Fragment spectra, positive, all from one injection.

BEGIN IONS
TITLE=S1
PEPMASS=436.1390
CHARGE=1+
58.9958 26 C2H3S+
70.0658 71 C4H8N+
76.0222 98 C2H6NS+
81.0341 23 C5H5O+
83.0497 83 C5H7O+
84.0449 69 C4H6NO+
84.0813 68 C5H10N+
86.0971 32 C5H12N+
104.1073 35 C5H14NO+
111.0443 72 C6H7O2+
112.0510 43 C4H6N3O+
116.0166 48 C4H6NOS+
120.0810 45 C8H10N+
129.1024 23 C6H13N2O+
130.0497 38 C5H8NO3+
136.0619 30
137.0458 100 C4H9O5+
144.0114 26 C5H6NO2S+
152.0562 24 C4H10NO5+
162.0218 86
168.0478 27 C8H10NOS+
169.9858 54
179.0483 88
185.9597 61
271.0739 67 C11H15N2O4S+ loss of C5H11NO5
289.0845 43 C11H17N2O5S+ loss of C5H9NO4
343.0964 29 C14H19N2O6S+ loss of C2H7NO3
418.1270 46 C16H24N3O8S+ loss of H2O
END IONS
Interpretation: C16H26N3O9S+; most likely C16H25N3O9S as [M+H]+. No structure assigned. Class: Carboxylic acids and derivatives. Retention 0.5 min.

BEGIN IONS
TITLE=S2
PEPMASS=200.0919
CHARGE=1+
67.0548 13 C5H7+ loss of C4H7NO4
69.0705 14 C5H9+ loss of C4H5NO4
70.0657 49 C4H8N+ loss of C5H6O4
72.0450 11 C3H6NO+ loss of C6H8O3
72.0813 15 C4H10N+ loss of C5H4O4
74.0970 13
81.0705 12 C6H9+ loss of C3H5NO4
82.0656 22 C5H8N+ loss of C4H6O4
84.0449 53 C4H6NO+ loss of C5H8O3
84.0813 23 C5H10N+ loss of C4H4O4
85.0289 13 C4H5O2+ loss of C5H9NO2
86.0969 15 C5H12N+ loss of C4H2O4
95.0859 10 C7H11+ loss of C2H3NO4
98.9846 13
100.0760 100 C5H10NO+ loss of C4H4O3
110.0602 17 C6H8NO+ loss of C3H6O3
116.0708 23 C5H10NO2+ loss of C4H4O2
128.0706 14 C6H10NO2+ loss of C3H4O2
128.9507 12
138.0549 17 C7H8NO2+ loss of C2H6O2
139.0157 12
156.0401 12
156.0655 15 C7H10NO3+ loss of C2H4O
158.9620 14
176.9732 36
178.9694 38
184.0604 14 C8H10NO4+ loss of CH4
200.0909 15
END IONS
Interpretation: Ion formula probably C9H14NO4+. Retention 0.5 min.

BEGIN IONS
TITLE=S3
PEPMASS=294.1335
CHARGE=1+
70.0657 14 C4H8N+
81.0704 17 C6H9+
84.0449 39 C4H6NO+
84.0814 20 C5H10N+
84.9601 24
86.0968 18 C5H12N+
91.0548 19 C7H7+
95.0859 13 C7H11+ loss of C8H9NO5
103.0544 14 C8H7+ loss of C7H13NO5
120.0809 100 C8H10N+ loss of C7H10O5
136.9312 46
137.0456 28 C4H9O5+ loss of C11H11N
154.9414 52
159.0275 33
166.0859 44 C9H12NO2+ loss of C6H8O3
170.0964 21 C12H12N+ loss of C3H8O5
172.9523 33
216.8907 16
230.1173 36 C14H16NO2+ loss of CH2O2 + H2O
243.0022 26
248.1282 35 C14H18NO3+ loss of CH2O2
252.9181 50
267.8826 14
270.8913 16
270.9279 18
270.9984 19
272.8818 14
294.1337 50 C15H20NO5+ (precursor)
END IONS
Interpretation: Composition C15H20NO5+; not identified further. Retention 1.7 min.
Candidates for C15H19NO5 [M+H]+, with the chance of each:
- CC1(C)OCC(C(=O)NC(Cc2ccccc2)C(=O)O)O1, p=7%
- COC(=O)C(Cc1ccccc1)NC(=O)C(C)CC(=O)O, p=7%
- 6-[(1-carboxy-2-phenylethyl)amino]-6-oxohexanoic acid, O=C(O)CCCCC(=O)NC(Cc1ccccc1)C(=O)O (in silico), p=6%
- COC(=O)CC(C)C(=O)NC(Cc1ccccc1)C(=O)O, p=6%
- other, p=74%

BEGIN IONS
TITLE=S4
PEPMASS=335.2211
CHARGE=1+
55.0186 36 C3H3O+
55.0550 43 C4H7+
67.0549 83 C5H7+
69.0705 52 C5H9+
71.0861 42 C5H11+
79.0548 79 C6H7+
81.0704 82 C6H9+
83.0496 32 C5H7O+
91.0546 81 C7H7+
93.0703 77 C7H9+
95.0496 40 C6H7O+
95.0860 50 C7H11+
97.0651 28 C6H9O+
105.0702 69 C8H9+
107.0495 35 C7H7O+
107.0859 34 C8H11+
109.0651 39 C7H9O+
117.0701 47 C9H9+
119.0856 45 C9H11+
129.0699 38 C10H9+
131.0855 42 C10H11+
133.1012 29 C10H13+
137.0458 76
143.0856 31 C11H11+ loss of C9H20O4
145.1013 32 C11H13+ loss of C9H18O4
299.1999 42 C20H27O2+ loss of 2 H2O
317.2101 54
335.2206 100 C20H31O4+ (precursor)
END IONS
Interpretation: Level 4: C20H31O4+. Retention 2.6 min.

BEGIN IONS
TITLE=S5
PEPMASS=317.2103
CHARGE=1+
55.0550 31 C4H7+
67.0549 64 C5H7+
69.0705 35 C5H9+
71.0861 25 C5H11+
79.0548 58 C6H7+
81.0340 22 C5H5O+
81.0704 78 C6H9+
91.0546 79 C7H7+
93.0703 56 C7H9+
95.0495 23 C6H7O+
95.0859 36 C7H11+
105.0702 70 C8H9+
107.0494 31 C7H7O+
107.0858 28 C8H11+
109.0650 25 C7H9O+
117.0701 47 C9H9+
119.0857 39 C9H11+ loss of C9H19NaO3
129.0701 37 C10H9+ loss of C8H21NaO3
131.0856 54 C10H11+ loss of C8H19NaO3
143.0855 32 C11H11+ loss of C7H19NaO3
145.1011 34 C11H13+ loss of C7H17NaO3
147.0803 26 C10H11O+ loss of C8H19NaO2
155.0854 21 C12H11+ loss of C6H19NaO3
157.1010 23 C12H13+ loss of C6H17NaO3
184.0735 21
299.2000 47 C18H28NaO2+ loss of H2O
301.2153 30
317.2102 100 C18H30NaO3+ (precursor)
END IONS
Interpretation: Composition C18H30NaO3+; not identified further. Another ion of the same compound would help confirm this. Retention 2.7 min.

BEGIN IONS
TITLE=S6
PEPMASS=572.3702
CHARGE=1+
60.0815 12 C3H10N+
71.0736 4
86.0969 44 C5H12N+
87.1002 4
98.9846 5
104.1073 46 C5H14NO+
105.1106 5
125.0000 25
184.0734 100
185.0770 11
572.3694 7 C28H56NNaO7P+ (precursor)
END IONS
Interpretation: Composition C28H56NNaO7P+; not identified further. Another ion of the same compound would help confirm this. Retention 2.9 min.

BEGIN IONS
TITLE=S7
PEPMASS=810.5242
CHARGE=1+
60.0815 6 C3H10N+
71.0736 4
86.0969 35 C5H12N+
98.9845 4
124.9999 22
184.0733 100
185.0769 4
END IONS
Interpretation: Composition C42H78NNaO10P+; not identified further. Another ion of the same compound would help confirm this. Retention 3.3 min.

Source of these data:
Organism or sample type: Mus musculus
Instrument: Q Exactive
Material: heart slices
Extract: methanol-water (1:1)
Method: C8 column, positive mode, Q Exactive
Latitude and longitude as deposited: 35.19 N, 97.44 W
Project: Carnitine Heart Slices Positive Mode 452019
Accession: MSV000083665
